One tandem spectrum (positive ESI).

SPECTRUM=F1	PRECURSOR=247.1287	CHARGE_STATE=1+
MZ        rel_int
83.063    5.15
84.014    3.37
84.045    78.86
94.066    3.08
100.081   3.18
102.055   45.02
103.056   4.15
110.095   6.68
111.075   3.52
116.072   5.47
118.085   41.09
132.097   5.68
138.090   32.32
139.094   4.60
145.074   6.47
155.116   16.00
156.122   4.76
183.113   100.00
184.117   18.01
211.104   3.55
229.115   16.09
Composition C10H19N2O5+; not identified further. (p = 1.00). tR 21 s.
Annotated peaks: 84.045 C4H6NO+; 102.055 C4H8NO2+; 110.095 C7H12N+; 118.085 C5H12NO2+; 138.090 C8H12NO+; 145.074 C9H9N2+; 155.116 C8H15N2O+ loss of C2H4O4; 183.113 C9H15N2O2+ loss of CH2O2 + H2O; 229.115 C10H17N2O4+ loss of H2O

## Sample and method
Species: Staphylococcus aureus
Acquired on: impact
Strain: TCH1516
Method: positive polarity, MS2
Medium: CA-MHB
Time: 3.5 h
Project: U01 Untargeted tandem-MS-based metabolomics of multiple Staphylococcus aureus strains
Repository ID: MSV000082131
